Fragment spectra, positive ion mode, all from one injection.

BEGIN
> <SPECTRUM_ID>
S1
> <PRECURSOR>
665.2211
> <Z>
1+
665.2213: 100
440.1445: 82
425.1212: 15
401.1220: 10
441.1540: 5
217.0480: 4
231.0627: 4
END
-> C33H38NaO13+; most likely C33H38O13 as [M+Na]+. No structure assigned. Class: Furanoid lignans. RT = 389 s.
Possible structures for C33H38O13 [M+Na]+ (probability): HDPP-syringaresinol, COc1cc(C(=O)C(CO)Oc2c(OC)cc(C3OCC4C(c5cc(OC)c(O)c(OC)c5)OCC34)cc2OC)cc(OC)c1O (in silico): 0.23; not listed: 0.77
Assigned peaks: m/z 217.0480 C10H10NaO4+; m/z 231.0627 C11H12NaO4+; m/z 401.1220 C19H22NaO8+; m/z 425.1212 C21H22NaO8+; m/z 440.1445 C22H25NaO8+•; m/z 441.1540 C22H26NaO8+; m/z 665.2213 C33H38NaO13+ (precursor)

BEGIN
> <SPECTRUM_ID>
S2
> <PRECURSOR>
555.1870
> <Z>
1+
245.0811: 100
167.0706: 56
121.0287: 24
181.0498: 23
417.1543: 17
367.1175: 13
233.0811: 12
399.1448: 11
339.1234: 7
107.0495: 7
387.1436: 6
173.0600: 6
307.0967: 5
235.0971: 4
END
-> C29H31O11+; most likely C29H30O11 as [M+H]+. No structure assigned. RT = 392 s.
Assigned peaks: m/z 107.0495 C7H7O+; m/z 121.0287 C7H5O2+; m/z 167.0706 C9H11O3+; m/z 173.0600 C11H9O2+; m/z 181.0498 C9H9O4+; m/z 233.0811 C13H13O4+; m/z 235.0971 C13H15O4+; m/z 245.0811 C14H13O4+; m/z 307.0967 C19H15O4+; m/z 339.1234 C20H19O5+; m/z 399.1448 C22H23O7+

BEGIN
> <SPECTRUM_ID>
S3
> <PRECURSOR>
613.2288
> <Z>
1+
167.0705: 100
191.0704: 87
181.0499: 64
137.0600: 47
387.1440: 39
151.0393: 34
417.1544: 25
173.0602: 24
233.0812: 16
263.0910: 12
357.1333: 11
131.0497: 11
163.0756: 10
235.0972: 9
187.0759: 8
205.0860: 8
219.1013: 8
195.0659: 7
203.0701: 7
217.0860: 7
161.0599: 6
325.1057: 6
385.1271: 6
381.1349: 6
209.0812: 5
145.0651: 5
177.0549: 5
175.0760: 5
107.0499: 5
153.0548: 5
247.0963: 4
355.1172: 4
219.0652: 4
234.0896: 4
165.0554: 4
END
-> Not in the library, but it fragments like HDPP-syringaresinol (COc1cc(C(=O)C(CO)Oc2c(OC)cc(C3OCC4C(c5cc(OC)c(O)c(OC)c5)OCC34)cc2OC)cc(OC)c1O) offset by -30.0106 = -CH2O. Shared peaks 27, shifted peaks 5. Likely C32H36O12, observed as [M+H]+. The link is tentative. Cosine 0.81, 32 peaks. RT = 393 s.
Assigned peaks: m/z 107.0499 C7H7O+; m/z 131.0497 C9H7O+; m/z 137.0600 C8H9O2+; m/z 145.0651 C10H9O+; m/z 151.0393 C8H7O3+; m/z 153.0548 C8H9O3+; m/z 161.0599 C10H9O2+; m/z 163.0756 C10H11O2+; m/z 165.0554 C9H9O3+; m/z 167.0705 C9H11O3+; m/z 173.0602 C11H9O2+; m/z 175.0760 C11H11O2+; m/z 177.0549 C10H9O3+; m/z 181.0499 C9H9O4+; m/z 187.0759 C12H11O2+; m/z 191.0704 C11H11O3+; m/z 195.0659 C10H11O4+; m/z 203.0701 C12H11O3+; m/z 205.0860 C12H13O3+; m/z 209.0812 C11H13O4+; m/z 217.0860 C13H13O3+; m/z 233.0812 C13H13O4+; m/z 235.0972 C13H15O4+; m/z 357.1333 C20H21O6+; m/z 387.1440 C21H23O7+; m/z 417.1544 C22H25O8+

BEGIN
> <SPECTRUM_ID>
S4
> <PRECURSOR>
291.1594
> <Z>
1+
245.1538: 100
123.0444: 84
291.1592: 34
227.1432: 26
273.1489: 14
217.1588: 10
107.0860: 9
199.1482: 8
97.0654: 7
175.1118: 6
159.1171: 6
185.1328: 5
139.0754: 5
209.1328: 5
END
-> C17H23O4+; most likely C17H22O4 as [M+H]+. No structure assigned. RT = 397 s.
Possible structures for C17H22O4 [M+H]+ (probability): CC1(C(=O)O)CCCC2(C)C3CCC(=O)C=C3C(=O)CC12: 0.11; not listed: 0.89
Assigned peaks: m/z 97.0654 C6H9O+; m/z 107.0860 C8H11+; m/z 123.0444 C7H7O2+; m/z 139.0754 C8H11O2+; m/z 159.1171 C12H15+; m/z 175.1118 C12H15O+; m/z 185.1328 C14H17+; m/z 199.1482 C15H19+ loss of C2H4O4; m/z 209.1328 C16H17+ loss of CH6O4; m/z 217.1588 C15H21O+ loss of C2H2O3; m/z 227.1432 C16H19O+ loss of CH2O2 + H2O; m/z 245.1538 C16H21O2+ loss of CH2O2; m/z 273.1489 C17H21O3+ loss of H2O; m/z 291.1592 C17H23O4+ (precursor)

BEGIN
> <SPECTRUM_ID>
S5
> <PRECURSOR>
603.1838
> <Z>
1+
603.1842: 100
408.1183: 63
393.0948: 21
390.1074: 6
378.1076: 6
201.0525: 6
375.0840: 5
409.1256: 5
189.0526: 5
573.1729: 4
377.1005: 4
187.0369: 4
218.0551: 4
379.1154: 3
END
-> C31H32NaO11+; most likely C31H32O11 as [M+Na]+. No structure assigned. Class: 2-arylbenzofuran flavonoids. RT = 398 s.
Possible structures for C31H32O11 [M+Na]+ (probability): COc1cc(C(=O)C(CO)Oc2c(OC)cc(C3Oc4c(OC)cc(C=CC=O)cc4C3CO)cc2OC)ccc1O (in silico): 0.16; not listed: 0.84
Assigned peaks: m/z 187.0369 C9H8NaO3+; m/z 189.0526 C9H10NaO3+; m/z 201.0525 C10H10NaO3+; m/z 375.0840 C20H16NaO6+; m/z 377.1005 C20H18NaO6+; m/z 378.1076 C20H19NaO6+•; m/z 379.1154 C20H20NaO6+; m/z 393.0948 C20H18NaO7+; m/z 408.1183 C21H21NaO7+•; m/z 603.1842 C31H32NaO11+ (precursor)

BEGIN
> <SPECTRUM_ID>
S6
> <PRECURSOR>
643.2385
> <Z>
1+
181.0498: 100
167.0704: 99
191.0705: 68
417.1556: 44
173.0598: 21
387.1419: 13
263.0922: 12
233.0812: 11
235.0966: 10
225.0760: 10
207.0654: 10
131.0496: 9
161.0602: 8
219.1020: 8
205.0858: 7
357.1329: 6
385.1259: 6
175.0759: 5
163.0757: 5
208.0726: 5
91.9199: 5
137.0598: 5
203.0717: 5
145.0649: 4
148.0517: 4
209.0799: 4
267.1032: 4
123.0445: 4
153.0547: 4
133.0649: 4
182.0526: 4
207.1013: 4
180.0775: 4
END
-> C33H39O13+; most likely C33H38O13 as [M+H]+. No structure assigned. Class: Furanoid lignans. RT = 401 s.
Assigned peaks: m/z 123.0445 C7H7O2+; m/z 131.0496 C9H7O+; m/z 133.0649 C9H9O+; m/z 137.0598 C8H9O2+; m/z 145.0649 C10H9O+; m/z 153.0547 C8H9O3+; m/z 161.0602 C10H9O2+; m/z 163.0757 C10H11O2+; m/z 167.0704 C9H11O3+; m/z 173.0598 C11H9O2+; m/z 175.0759 C11H11O2+; m/z 181.0498 C9H9O4+; m/z 191.0705 C11H11O3+; m/z 203.0717 C12H11O3+; m/z 205.0858 C12H13O3+; m/z 207.0654 C11H11O4+; m/z 219.1020 C13H15O3+; m/z 225.0760 C11H13O5+; m/z 233.0812 C13H13O4+; m/z 235.0966 C13H15O4+; m/z 263.0922 C14H15O5+; m/z 267.1032 C17H15O3+; m/z 417.1556 C22H25O8+

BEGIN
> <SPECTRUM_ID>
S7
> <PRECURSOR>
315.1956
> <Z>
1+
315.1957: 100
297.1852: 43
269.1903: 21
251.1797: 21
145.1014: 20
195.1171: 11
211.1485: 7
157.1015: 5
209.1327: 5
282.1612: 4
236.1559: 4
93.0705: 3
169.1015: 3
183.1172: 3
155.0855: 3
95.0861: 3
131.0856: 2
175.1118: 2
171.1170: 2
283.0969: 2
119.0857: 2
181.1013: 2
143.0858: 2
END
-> Composition C20H27O3+; not identified further. Class: Prenol lipids. RT = 402 s.
Assigned peaks: m/z 93.0705 C7H9+; m/z 95.0861 C7H11+; m/z 119.0857 C9H11+; m/z 131.0856 C10H11+; m/z 143.0858 C11H11+; m/z 145.1014 C11H13+; m/z 155.0855 C12H11+; m/z 157.1015 C12H13+; m/z 169.1015 C13H13+; m/z 171.1170 C13H15+; m/z 175.1118 C12H15O+; m/z 181.1013 C14H13+; m/z 183.1172 C14H15+; m/z 195.1171 C15H15+; m/z 209.1327 C16H17+; m/z 211.1485 C16H19+; m/z 251.1797 C19H23+ loss of CH2O2 + H2O; m/z 269.1903 C19H25O+ loss of CH2O2; m/z 297.1852 C20H25O2+ loss of H2O; m/z 315.1957 C20H27O3+ (precursor)

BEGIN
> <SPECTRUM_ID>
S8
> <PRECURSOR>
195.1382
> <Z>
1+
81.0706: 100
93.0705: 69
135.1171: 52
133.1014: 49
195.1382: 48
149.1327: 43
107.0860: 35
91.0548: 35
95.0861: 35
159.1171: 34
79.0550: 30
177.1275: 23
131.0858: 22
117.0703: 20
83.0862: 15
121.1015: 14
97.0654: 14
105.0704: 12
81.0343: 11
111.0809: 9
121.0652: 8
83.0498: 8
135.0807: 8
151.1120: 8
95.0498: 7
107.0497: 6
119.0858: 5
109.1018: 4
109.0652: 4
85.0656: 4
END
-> Composition C12H19O2+; not identified further. RT = 405 s.
Assigned peaks: m/z 79.0550 C6H7+; m/z 81.0343 C5H5O+; m/z 81.0706 C6H9+; m/z 83.0498 C5H7O+; m/z 83.0862 C6H11+; m/z 85.0656 C5H9O+; m/z 91.0548 C7H7+; m/z 93.0705 C7H9+; m/z 95.0498 C6H7O+; m/z 95.0861 C7H11+; m/z 97.0654 C6H9O+ loss of C6H10O; m/z 105.0704 C8H9+ loss of C4H10O2; m/z 107.0497 C7H7O+ loss of C5H12O; m/z 107.0860 C8H11+ loss of C4H8O2; m/z 109.0652 C7H9O+ loss of C5H10O; m/z 109.1018 C8H13+ loss of C4H6O2; m/z 111.0809 C7H11O+ loss of C5H8O; m/z 117.0703 C9H9+ loss of C3H10O2; m/z 119.0858 C9H11+ loss of C3H8O2; m/z 121.0652 C8H9O+ loss of C4H10O; m/z 121.1015 C9H13+ loss of C3H6O2; m/z 131.0858 C10H11+ loss of C2H8O2; m/z 133.1014 C10H13+ loss of C2H6O2; m/z 135.0807 C9H11O+ loss of C3H8O; m/z 135.1171 C10H15+ loss of C2H4O2; m/z 149.1327 C11H17+ loss of CH2O2; m/z 151.1120 C10H15O+ loss of C2H4O; m/z 159.1171 C12H15+ loss of 2 H2O; m/z 177.1275 C12H17O+ loss of H2O; m/z 195.1382 C12H19O2+ (precursor)

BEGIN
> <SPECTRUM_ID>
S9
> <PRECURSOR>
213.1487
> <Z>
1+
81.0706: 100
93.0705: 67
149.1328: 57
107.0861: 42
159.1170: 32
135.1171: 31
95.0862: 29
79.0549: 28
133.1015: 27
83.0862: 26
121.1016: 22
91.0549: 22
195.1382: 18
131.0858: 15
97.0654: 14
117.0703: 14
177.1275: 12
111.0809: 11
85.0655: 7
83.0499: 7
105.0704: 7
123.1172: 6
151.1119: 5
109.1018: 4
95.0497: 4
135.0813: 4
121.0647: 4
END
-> Composition C12H21O3+; not identified further. RT = 405 s.
Assigned peaks: m/z 79.0549 C6H7+; m/z 81.0706 C6H9+; m/z 83.0499 C5H7O+; m/z 83.0862 C6H11+; m/z 85.0655 C5H9O+; m/z 91.0549 C7H7+; m/z 93.0705 C7H9+; m/z 95.0497 C6H7O+; m/z 95.0862 C7H11+; m/z 97.0654 C6H9O+; m/z 105.0704 C8H9+; m/z 107.0861 C8H11+; m/z 109.1018 C8H13+; m/z 111.0809 C7H11O+; m/z 117.0703 C9H9+ loss of C3H12O3; m/z 121.1016 C9H13+ loss of C3H8O3; m/z 123.1172 C9H15+ loss of C3H6O3; m/z 131.0858 C10H11+ loss of C2H10O3; m/z 133.1015 C10H13+ loss of C2H8O3; m/z 135.0813 C9H11O+ loss of C3H10O2; m/z 135.1171 C10H15+ loss of C2H6O3; m/z 149.1328 C11H17+ loss of CH2O2 + H2O; m/z 151.1119 C10H15O+ loss of C2H6O2; m/z 159.1170 C12H15+ loss of 3 H2O; m/z 177.1275 C12H17O+ loss of 2 H2O; m/z 195.1382 C12H19O2+ loss of H2O

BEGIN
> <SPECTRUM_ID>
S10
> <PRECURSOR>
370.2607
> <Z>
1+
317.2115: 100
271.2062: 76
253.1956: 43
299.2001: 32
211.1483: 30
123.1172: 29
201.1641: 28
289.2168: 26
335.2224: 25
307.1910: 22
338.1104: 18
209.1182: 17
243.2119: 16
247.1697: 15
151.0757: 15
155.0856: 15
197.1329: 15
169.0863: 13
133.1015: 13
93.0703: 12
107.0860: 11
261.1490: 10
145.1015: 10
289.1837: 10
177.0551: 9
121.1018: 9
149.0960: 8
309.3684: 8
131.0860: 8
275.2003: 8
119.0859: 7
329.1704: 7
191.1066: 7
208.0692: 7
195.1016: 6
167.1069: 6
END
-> C20H36NO5+; most likely C20H32O5 as [M+NH4]+. No structure assigned. RT = 414 s.
Assigned peaks: m/z 93.0703 C7H9+; m/z 107.0860 C8H11+; m/z 119.0859 C9H11+; m/z 121.1018 C9H13+; m/z 123.1172 C9H15+; m/z 131.0860 C10H11+; m/z 133.1015 C10H13+; m/z 145.1015 C11H13+; m/z 149.0960 C10H13O+; m/z 151.0757 C9H11O2+; m/z 155.0856 C12H11+; m/z 167.1069 C10H15O2+; m/z 169.0863 C9H13O3+; m/z 177.0551 C10H9O3+; m/z 191.1066 C12H15O2+; m/z 195.1016 C11H15O3+; m/z 197.1329 C15H17+; m/z 201.1641 C15H21+; m/z 209.1182 C12H17O3+; m/z 243.2119 C18H27+; m/z 253.1956 C19H25+; m/z 271.2062 C19H27O+ loss of CH9NO4; m/z 289.2168 C19H29O2+ loss of CH7NO3; m/z 307.1910 C18H27O4+ loss of C2H9NO; m/z 317.2115 C20H29O3+ loss of 2 H2O + NH3; m/z 335.2224 C20H31O4+ loss of H2O + NH3

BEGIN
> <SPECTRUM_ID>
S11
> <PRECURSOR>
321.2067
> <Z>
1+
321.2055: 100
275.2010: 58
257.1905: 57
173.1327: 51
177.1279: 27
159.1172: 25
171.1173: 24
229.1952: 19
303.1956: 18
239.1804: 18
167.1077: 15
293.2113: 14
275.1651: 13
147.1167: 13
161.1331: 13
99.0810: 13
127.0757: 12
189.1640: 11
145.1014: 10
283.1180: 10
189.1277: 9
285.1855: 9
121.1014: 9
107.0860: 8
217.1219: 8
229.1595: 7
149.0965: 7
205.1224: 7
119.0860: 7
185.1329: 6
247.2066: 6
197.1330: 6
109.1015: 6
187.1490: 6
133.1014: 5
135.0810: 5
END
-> C19H29O4+; most likely C19H28O4 as [M+H]+. No structure assigned. RT = 415 s.
Assigned peaks: m/z 99.0810 C6H11O+; m/z 107.0860 C8H11+; m/z 109.1015 C8H13+; m/z 119.0860 C9H11+; m/z 121.1014 C9H13+; m/z 127.0757 C7H11O2+; m/z 133.1014 C10H13+; m/z 135.0810 C9H11O+; m/z 145.1014 C11H13+; m/z 147.1167 C11H15+; m/z 149.0965 C10H13O+; m/z 159.1172 C12H15+; m/z 161.1331 C12H17+; m/z 167.1077 C10H15O2+; m/z 171.1173 C13H15+; m/z 173.1327 C13H17+; m/z 177.1279 C12H17O+; m/z 185.1329 C14H17+; m/z 187.1490 C14H19+; m/z 189.1277 C13H17O+; m/z 189.1640 C14H21+; m/z 205.1224 C13H17O2+; m/z 229.1595 C16H21O+ loss of C3H8O3; m/z 229.1952 C17H25+ loss of C2H4O4; m/z 239.1804 C18H23+ loss of CH6O4; m/z 247.2066 C17H27O+ loss of C2H2O3; m/z 257.1905 C18H25O+ loss of CH2O2 + H2O; m/z 275.1651 C17H23O3+ loss of C2H6O; m/z 275.2010 C18H27O2+ loss of CH2O2; m/z 285.1855 C19H25O2+ loss of 2 H2O; m/z 293.2113 C18H29O3+ loss of CO; m/z 303.1956 C19H27O3+ loss of H2O; m/z 321.2055 C19H29O4+ (precursor)

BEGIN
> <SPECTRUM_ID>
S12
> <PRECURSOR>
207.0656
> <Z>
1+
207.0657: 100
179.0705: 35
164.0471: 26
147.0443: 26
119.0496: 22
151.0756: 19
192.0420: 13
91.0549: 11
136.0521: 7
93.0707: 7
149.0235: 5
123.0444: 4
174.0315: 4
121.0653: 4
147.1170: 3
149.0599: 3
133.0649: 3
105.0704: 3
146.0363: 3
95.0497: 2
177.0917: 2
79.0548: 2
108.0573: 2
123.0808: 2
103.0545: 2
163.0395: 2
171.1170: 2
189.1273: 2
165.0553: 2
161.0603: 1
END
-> Composition C11H11O4+; not identified further. RT = 416 s.
Assigned peaks: m/z 79.0548 C6H7+; m/z 91.0549 C7H7+; m/z 93.0707 C7H9+; m/z 95.0497 C6H7O+; m/z 103.0545 C8H7+; m/z 105.0704 C8H9+; m/z 119.0496 C8H7O+ loss of C3H4O3; m/z 121.0653 C8H9O+ loss of C3H2O3; m/z 123.0444 C7H7O2+ loss of C4H4O2; m/z 123.0808 C8H11O+ loss of C3O3; m/z 133.0649 C9H9O+ loss of C2H2O3; m/z 136.0521 C8H8O2+•; m/z 147.0443 C9H7O2+ loss of C2H4O2; m/z 149.0235 C8H5O3+ loss of C3H6O; m/z 149.0599 C9H9O2+ loss of C2H2O2; m/z 151.0756 C9H11O2+ loss of C2O2; m/z 161.0603 C10H9O2+ loss of CH2O2; m/z 163.0395 C9H7O3+ loss of C2H4O; m/z 164.0471 C9H8O3+•; m/z 165.0553 C9H9O3+ loss of C2H2O; m/z 174.0315 C10H6O3+•; m/z 179.0705 C10H11O3+ loss of CO; m/z 192.0420 C10H8O4+•; m/z 207.0657 C11H11O4+ (precursor)

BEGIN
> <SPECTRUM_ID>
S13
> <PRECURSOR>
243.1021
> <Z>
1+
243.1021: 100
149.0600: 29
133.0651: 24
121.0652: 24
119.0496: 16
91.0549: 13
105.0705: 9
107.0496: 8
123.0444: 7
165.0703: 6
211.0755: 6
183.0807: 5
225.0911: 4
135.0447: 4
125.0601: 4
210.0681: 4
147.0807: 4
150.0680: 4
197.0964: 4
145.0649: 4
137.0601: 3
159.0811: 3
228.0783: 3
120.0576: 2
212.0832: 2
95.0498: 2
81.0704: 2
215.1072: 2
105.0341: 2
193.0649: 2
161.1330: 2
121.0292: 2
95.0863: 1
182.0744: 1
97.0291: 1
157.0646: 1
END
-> Composition C15H15O3+; not identified further. Class: Stilbenes. RT = 416 s.
Assigned peaks: m/z 81.0704 C6H9+; m/z 91.0549 C7H7+; m/z 95.0498 C6H7O+; m/z 95.0863 C7H11+; m/z 97.0291 C5H5O2+; m/z 105.0341 C7H5O+; m/z 105.0705 C8H9+; m/z 107.0496 C7H7O+; m/z 119.0496 C8H7O+; m/z 121.0292 C7H5O2+; m/z 121.0652 C8H9O+; m/z 123.0444 C7H7O2+; m/z 125.0601 C7H9O2+; m/z 133.0651 C9H9O+; m/z 135.0447 C8H7O2+; m/z 137.0601 C8H9O2+; m/z 145.0649 C10H9O+ loss of C5H6O2; m/z 147.0807 C10H11O+ loss of C5H4O2; m/z 149.0600 C9H9O2+ loss of C6H6O; m/z 150.0680 C9H10O2+•; m/z 157.0646 C11H9O+ loss of C4H6O2; m/z 159.0811 C11H11O+ loss of C4H4O2; m/z 165.0703 C13H9+ loss of C2H6O3; m/z 183.0807 C13H11O+ loss of C2H4O2; m/z 193.0649 C14H9O+ loss of CH6O2; m/z 197.0964 C14H13O+ loss of CH2O2; m/z 210.0681 C14H10O2+•; m/z 211.0755 C14H11O2+ loss of CH4O; m/z 215.1072 C14H15O2+ loss of CO; m/z 225.0911 C15H13O2+ loss of H2O; m/z 243.1021 C15H15O3+ (precursor)

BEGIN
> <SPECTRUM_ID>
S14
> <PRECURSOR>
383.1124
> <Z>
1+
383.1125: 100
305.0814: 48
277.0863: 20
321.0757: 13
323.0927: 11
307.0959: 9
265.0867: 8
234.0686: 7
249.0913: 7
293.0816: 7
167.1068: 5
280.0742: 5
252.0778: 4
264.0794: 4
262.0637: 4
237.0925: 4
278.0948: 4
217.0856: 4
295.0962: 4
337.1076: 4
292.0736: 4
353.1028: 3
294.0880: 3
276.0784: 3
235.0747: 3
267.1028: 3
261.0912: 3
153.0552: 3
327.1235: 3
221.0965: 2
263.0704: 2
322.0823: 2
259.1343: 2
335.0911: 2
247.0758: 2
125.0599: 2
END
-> Composition C21H19O7+; not identified further. RT = 417 s.
Assigned peaks: m/z 125.0599 C7H9O2+; m/z 153.0552 C8H9O3+; m/z 221.0965 C16H13O+; m/z 234.0686 C16H10O2+•; m/z 237.0925 C16H13O2+; m/z 247.0758 C17H11O2+; m/z 249.0913 C17H13O2+; m/z 261.0912 C18H13O2+; m/z 263.0704 C17H11O3+; m/z 265.0867 C17H13O3+; m/z 267.1028 C17H15O3+; m/z 277.0863 C18H13O3+; m/z 293.0816 C18H13O4+ loss of C3H6O3; m/z 305.0814 C19H13O4+ loss of C2H6O3; m/z 323.0927 C19H15O5+ loss of C2H4O2; m/z 327.1235 C19H19O5+ loss of C2O2; m/z 337.1076 C20H17O5+ loss of CH2O2; m/z 353.1028 C20H17O6+ loss of CH2O; m/z 383.1125 C21H19O7+ (precursor)

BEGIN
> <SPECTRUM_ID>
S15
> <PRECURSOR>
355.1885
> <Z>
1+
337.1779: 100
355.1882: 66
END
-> Composition C20H28NaO4+; not identified further. This ion alone may not settle the call. RT = 420 s.
Assigned peaks: m/z 337.1779 C20H26NaO3+ loss of H2O; m/z 355.1882 C20H28NaO4+ (precursor)

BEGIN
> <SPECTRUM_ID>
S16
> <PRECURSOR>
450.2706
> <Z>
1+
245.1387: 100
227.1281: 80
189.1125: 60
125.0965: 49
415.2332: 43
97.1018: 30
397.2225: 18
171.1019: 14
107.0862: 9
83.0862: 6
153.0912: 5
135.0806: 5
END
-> Ion formula probably C21H40NO9+. RT = 423 s.
Assigned peaks: m/z 83.0862 C6H11+; m/z 97.1018 C7H13+; m/z 107.0862 C8H11+; m/z 125.0965 C8H13O+; m/z 135.0806 C9H11O+; m/z 153.0912 C9H13O2+; m/z 171.1019 C9H15O3+; m/z 189.1125 C9H17O4+; m/z 227.1281 C12H19O4+; m/z 245.1387 C12H21O5+; m/z 397.2225 C21H33O7+ loss of 2 H2O + NH3; m/z 415.2332 C21H35O8+ loss of H2O + NH3

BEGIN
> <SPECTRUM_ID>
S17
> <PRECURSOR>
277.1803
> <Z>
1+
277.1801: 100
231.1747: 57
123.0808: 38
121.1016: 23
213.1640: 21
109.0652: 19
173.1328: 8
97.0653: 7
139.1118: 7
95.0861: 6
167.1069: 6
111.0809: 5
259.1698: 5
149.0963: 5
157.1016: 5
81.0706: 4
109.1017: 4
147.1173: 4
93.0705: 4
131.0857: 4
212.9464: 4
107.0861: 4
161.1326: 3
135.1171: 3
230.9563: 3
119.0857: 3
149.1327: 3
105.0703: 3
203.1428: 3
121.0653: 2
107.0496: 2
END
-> Composition C17H25O3+; not identified further. RT = 425 s.
Possible structures for C17H24O3 [M+H]+ (probability): 13-Keto-8(14)-Podocarpen-18-oic acid, CC1(C(=O)O)CCCC2(C)C3CCC(=O)C=C3CCC12: 0.44; not listed: 0.56
Assigned peaks: m/z 81.0706 C6H9+; m/z 93.0705 C7H9+; m/z 95.0861 C7H11+; m/z 97.0653 C6H9O+; m/z 105.0703 C8H9+; m/z 107.0496 C7H7O+; m/z 107.0861 C8H11+; m/z 109.0652 C7H9O+; m/z 109.1017 C8H13+; m/z 111.0809 C7H11O+; m/z 119.0857 C9H11+; m/z 121.0653 C8H9O+; m/z 121.1016 C9H13+; m/z 123.0808 C8H11O+; m/z 131.0857 C10H11+; m/z 135.1171 C10H15+; m/z 139.1118 C9H15O+; m/z 147.1173 C11H15+; m/z 149.0963 C10H13O+; m/z 149.1327 C11H17+; m/z 157.1016 C12H13+; m/z 161.1326 C12H17+; m/z 167.1069 C10H15O2+; m/z 173.1328 C13H17+; m/z 203.1428 C14H19O+ loss of C3H6O2; m/z 213.1640 C16H21+ loss of CH2O2 + H2O; m/z 231.1747 C16H23O+ loss of CH2O2; m/z 259.1698 C17H23O2+ loss of H2O; m/z 277.1801 C17H25O3+ (precursor)

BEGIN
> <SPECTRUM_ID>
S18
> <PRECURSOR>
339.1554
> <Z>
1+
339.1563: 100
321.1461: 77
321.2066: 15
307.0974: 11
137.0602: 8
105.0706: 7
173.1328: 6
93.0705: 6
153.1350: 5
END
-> Best formula C16H22N2O6 as [M+H]+; not identified further. RT = 426 s.
Assigned peaks: m/z 93.0705 C7H9+; m/z 105.0706 C8H9+; m/z 137.0602 C8H9O2+; m/z 173.1328 C13H17+; m/z 321.1461 C16H21N2O5+ loss of H2O; m/z 339.1563 C16H23N2O6+ (precursor)

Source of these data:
Sample origin: Mus musculus
Mass spectrometer: Q Exactive
Study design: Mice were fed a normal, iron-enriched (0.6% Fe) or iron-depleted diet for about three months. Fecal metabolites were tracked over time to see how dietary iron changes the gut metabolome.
Sample: extract: methanol-water (4:1); method: C18 reverse phase, positive ESI, Q Exactive; material: feces; health: healthy
Project: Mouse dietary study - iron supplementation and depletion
Keywords: Dietary study, iron, metals
Accession: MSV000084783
